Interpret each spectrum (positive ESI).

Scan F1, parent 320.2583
(103.0540, 0.03)
(117.0696, 0.02)
(123.0439, 0.05) C7H7O2+
(131.0490, 0.14) C9H7O+
(131.0855, 0.02)
(133.0647, 0.01)
(137.0597, 0.06) C8H9O2+
(145.0647, 0.11) C10H9O+
(149.0596, 1.00) C9H9O2+
(151.0753, 0.21) C9H11O2+
(159.0805, 0.07) C11H11O+
(163.0753, 0.38) C10H11O2+
(177.0912, 0.08) C11H13O2+
(191.1066, 0.01)
(303.2328, 0.02)
Assignment: Composition C20H34NO2+; not identified further. RT 9.0 min.

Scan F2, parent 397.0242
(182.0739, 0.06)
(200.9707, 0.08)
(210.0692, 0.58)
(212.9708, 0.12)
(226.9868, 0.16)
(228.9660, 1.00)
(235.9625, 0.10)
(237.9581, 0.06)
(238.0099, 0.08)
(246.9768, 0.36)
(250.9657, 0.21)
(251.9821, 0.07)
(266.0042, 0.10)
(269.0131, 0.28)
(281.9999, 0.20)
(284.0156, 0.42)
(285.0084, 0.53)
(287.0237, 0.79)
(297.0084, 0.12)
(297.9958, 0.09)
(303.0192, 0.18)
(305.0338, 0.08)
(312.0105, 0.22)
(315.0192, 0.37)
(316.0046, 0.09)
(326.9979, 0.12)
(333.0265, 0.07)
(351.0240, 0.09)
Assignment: Not annotated. RT 9.1 min.

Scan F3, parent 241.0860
(57.9911, 0.07)
(68.9968, 0.49) C3HO2+
(83.0850, 0.06)
(91.0540, 1.00) C7H7+
(95.0853, 0.07)
(111.0075, 0.87) C5H3O3+
(115.0541, 0.49) C9H7+
(129.0700, 0.16) C10H9+
(131.0853, 0.18)
(139.0390, 0.17) C7H7O3+
(157.0644, 0.19) C11H9O+ loss of C4H4O2
(163.0388, 0.23) C9H7O3+ loss of C6H6
(167.0850, 0.13) C13H11+ loss of C2H2O3
(171.8221, 0.06)
(175.0761, 0.07) C11H11O2+ loss of C4H2O
(192.9664, 0.06)
Assignment: C15H13O3+; most likely C15H12O3 as [M+H]+. No structure assigned. RT 9.1 min.
Candidates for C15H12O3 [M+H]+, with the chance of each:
- O=c1cc(O)cc(C=CC=Cc2ccccc2)o1 (in silico) (0.18)
- 2-phenyl-2H-chromene-5,7-diol, Oc1cc(O)c2c(c1)OC(c1ccccc1)C=C2 (0.12)
- none of these (0.70)

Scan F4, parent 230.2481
(53.0385, 0.02)
(55.0540, 1.00) C4H7+
(57.0696, 0.33) C4H9+
(58.0649, 0.29) C3H8N+
(59.0489, 0.03)
(67.0539, 0.03)
(69.0695, 0.65) C5H9+
(71.0851, 0.06) C5H11+
(72.0805, 0.01)
(81.0696, 0.01)
(83.0852, 0.32) C6H11+
(85.1009, 0.01)
(97.1008, 0.14) C7H13+
(212.2373, 0.65) C14H30N+ loss of H2O
Assignment: C14H32NO+; most likely C14H31NO as [M+H]+. No structure assigned. RT 9.1 min.

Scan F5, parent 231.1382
(55.0541, 1.00) C4H7+
(56.0575, 0.33)
(57.0697, 0.35) C4H9+
(58.0650, 0.24)
(58.0731, 0.14)
(69.0697, 0.47) C5H9+
(70.0730, 0.27)
(79.0543, 0.13) C6H7+
(81.0697, 0.26) C6H9+
(83.0854, 0.24) C6H11+
(84.0888, 0.16)
(91.0542, 0.10) C7H7+
(93.0695, 0.07) C7H9+
(95.0857, 0.08) C7H11+
(105.0696, 0.47) C8H9+
(116.0705, 0.28)
(117.0697, 0.13) C9H9+
(119.0856, 0.25) C9H11+
(129.0695, 0.11) C10H9+
(133.0650, 0.09) C9H9O+ loss of C6H10O
(142.0771, 0.11) C11H10+•
(143.0856, 0.21) C11H11+ loss of C4H8O2
(145.1013, 0.10) C11H13+ loss of C4H6O2
(156.0930, 0.08)
(157.1011, 0.44) C12H13+ loss of C3H6O2
(170.1088, 0.09)
(185.1329, 0.13) C14H17+ loss of CH2O2
(213.2410, 0.77)
Assignment: Composition C15H19O2+; not identified further. RT 9.1 min.

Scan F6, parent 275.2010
(67.0539, 0.20) C5H7+
(71.0488, 0.43) C4H7O+
(79.0540, 0.23) C6H7+
(81.0695, 0.25) C6H9+
(85.0645, 0.18) C5H9O+
(91.0541, 0.23) C7H7+
(93.0697, 0.59) C7H9+
(95.0853, 0.71) C7H11+
(105.0696, 0.61) C8H9+
(107.0853, 0.68) C8H11+
(109.0645, 0.39) C7H9O+
(109.1009, 0.18) C8H13+
(111.0802, 0.53) C7H11O+
(117.0697, 0.23) C9H9+
(119.0854, 0.73) C9H11+
(121.1010, 0.71) C9H13+
(131.0854, 0.85) C10H11+
(133.1011, 0.65) C10H13+
(135.0804, 0.45) C9H11O+
(143.0855, 0.26) C11H11+
(145.1011, 0.61) C11H13+
(147.1169, 0.22) C11H15+
(157.1012, 0.55) C12H13+
(158.1087, 0.25) C12H14+•
(159.1168, 1.00) C12H15+
(171.1170, 0.25) C13H15+
(173.1327, 0.88) C13H17+
(177.1275, 0.20) C12H17O+ loss of C6H10O
Assignment: Composition C18H27O2+; not identified further. RT 9.4 min.

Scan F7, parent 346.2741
(67.0541, 0.08) C5H7+
(69.0698, 0.17) C5H9+
(81.0698, 0.10) C6H9+
(83.0854, 0.11) C6H11+
(95.0854, 0.12) C7H11+
(97.1010, 0.07) C7H13+
(109.1011, 0.04) C8H13+
(123.0440, 0.29) C7H7O2+
(129.0698, 0.04) C10H9+
(131.0491, 0.12) C9H7O+
(131.0855, 0.05) C10H11+
(137.0597, 0.24) C8H9O2+
(143.0492, 0.05) C10H7O+
(145.0648, 0.06) C10H9O+
(149.0597, 0.79) C9H9O2+
(151.0753, 0.42) C9H11O2+
(157.0646, 0.08) C11H9O+
(159.0804, 0.24) C11H11O+
(161.0597, 0.45) C10H9O2+
(163.0754, 0.14) C10H11O2+
(171.0805, 0.04) C12H11O+
(175.0755, 1.00) C11H11O2+
(177.0911, 0.15) C11H13O2+
(185.0961, 0.07) C13H13O+
(189.0911, 0.20) C12H13O2+
(199.1115, 0.04)
(203.1065, 0.15) C13H15O2+
(217.1226, 0.06) C14H17O2+
Assignment: Composition C22H36NO2+; not identified further. RT 9.6 min.

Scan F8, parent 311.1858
(83.0488, 0.03)
(97.0646, 0.01)
(107.0488, 0.01)
(109.0278, 0.02)
(111.0437, 0.13) C6H7O2+
(121.1011, 0.01)
(125.0594, 0.04) C7H9O2+
(135.0439, 0.02)
(149.0961, 0.01)
(153.0544, 0.16) C8H9O3+
(163.1116, 0.02)
(181.0495, 0.04)
(181.1223, 0.06) C11H17O2+
(191.1066, 0.09) C12H15O2+
(209.1172, 1.00) C12H17O3+
(219.1015, 0.01)
(237.1124, 0.07) C13H17O4+ loss of C4H10O
Assignment: Composition C17H27O5+; not identified further. RT 9.6 min.

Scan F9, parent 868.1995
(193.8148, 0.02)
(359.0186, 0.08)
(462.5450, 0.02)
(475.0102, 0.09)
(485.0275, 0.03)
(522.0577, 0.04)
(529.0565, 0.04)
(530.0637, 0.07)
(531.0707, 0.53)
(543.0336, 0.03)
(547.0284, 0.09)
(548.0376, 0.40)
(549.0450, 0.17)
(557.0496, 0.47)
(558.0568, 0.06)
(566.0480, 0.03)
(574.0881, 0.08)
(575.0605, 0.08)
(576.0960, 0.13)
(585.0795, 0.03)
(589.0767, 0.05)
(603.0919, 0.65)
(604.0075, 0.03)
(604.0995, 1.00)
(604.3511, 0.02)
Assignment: Unknown. RT 9.7 min.

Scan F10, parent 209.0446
(53.0383, 0.02)
(55.0176, 0.02)
(69.0331, 0.09) C4H5O+
(79.0176, 0.01)
(81.0331, 0.02)
(84.9594, 0.01)
(86.9405, 0.02)
(97.0280, 1.00) C5H5O2+
(99.9489, 0.01)
(100.9565, 0.02)
(107.0124, 0.02)
(117.9593, 0.15)
(118.9670, 0.07)
(125.0231, 0.07) C6H5O3+ loss of C4H4O2
(135.9697, 0.02)
(153.0174, 0.01)
(181.0131, 0.48) C8H5O5+ loss of C2H4
Assignment: Composition C10H9O5+; not identified further. RT 9.7 min.

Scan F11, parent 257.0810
(67.0176, 0.01) C4H3O+
(79.0540, 0.04) C6H7+ (piece *c1ccccc1)
(81.0699, 0.01)
(91.0540, 0.06) C7H7+ benzyl/tropylium
(93.0699, 0.02)
(95.0488, 0.01)
(95.0850, 0.01)
(103.0539, 0.23) C8H7+
(105.0335, 0.01)
(105.0697, 0.02)
(107.0490, 0.05) C7H7O+
(107.0853, 0.02)
(109.0648, 0.01)
(119.0855, 0.02)
(121.1010, 0.09)
(123.0438, 0.02) C7H7O2+
(131.0490, 0.63) C9H7O+
(135.0803, 0.02)
(143.0855, 0.02)
(145.1018, 0.01)
(151.0390, 0.03) C8H7O3+
(153.0182, 1.00) C7H5O4+
(157.1011, 0.02)
(171.0282, 0.02)
(173.0598, 0.03) C11H9O2+ loss of C4H4O2
(173.1315, 0.01)
(257.0814, 0.04) C15H13O4+ (precursor)
Assignment: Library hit: Pinocembrin; C15H12O4; [M+H]+; c1(O)cc(O)c2c(c1)OC(c1ccccc1)CC2=O. RT 9.8 min.

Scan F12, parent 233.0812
(79.0543, 0.06) C6H7+
(91.0540, 0.25) C7H7+
(93.0695, 0.12) C7H9+
(103.0543, 0.04) C8H7+
(105.0697, 1.00) C8H9+
(115.0541, 0.17) C9H7+
(117.0698, 0.18) C9H9+
(119.0855, 0.07) C9H11+
(121.0646, 0.08) C8H9O+
(128.0619, 0.15) C10H8+•
(129.0698, 0.26) C10H9+
(130.0776, 0.15) C10H10+•
(131.0488, 0.12) C9H7O+
(133.1016, 0.07) C10H13+ loss of C3O4
(145.0648, 0.24) C10H9O+ loss of C3H4O3
(146.0727, 0.32) C10H10O+•
(147.0809, 0.05) C10H11O+ loss of C3H2O3
(159.0435, 0.07) C10H7O2+ loss of C3H6O2
(163.0390, 0.08) C9H7O3+ loss of C4H6O
(165.0531, 0.04)
(173.0597, 0.22) C11H9O2+ loss of C2H4O2
(174.0671, 0.06)
(179.0339, 0.21) C9H7O4+ loss of C4H6
(187.0389, 0.05) C11H7O3+ loss of C2H6O
(191.0340, 0.07) C10H7O4+ loss of C3H6
(205.0500, 0.16) C11H9O4+ loss of C2H4
(218.0574, 0.06)
(233.0815, 0.56) C13H13O4+ (precursor)
Assignment: Composition C13H13O4+; not identified further. RT 9.9 min.

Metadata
Sample origin: Piper
Acquired on: Orbitrap ID-X
Preparation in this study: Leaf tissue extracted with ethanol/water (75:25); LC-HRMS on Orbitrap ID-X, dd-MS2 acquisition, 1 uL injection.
Material: leaf
Extract: ethanol/water 75:25
Method: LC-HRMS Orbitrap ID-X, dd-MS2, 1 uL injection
Data set: Piper Plants LC-HRMS Screening
Keywords: Piper, Plants, DDA Acquisition, Alkaloids
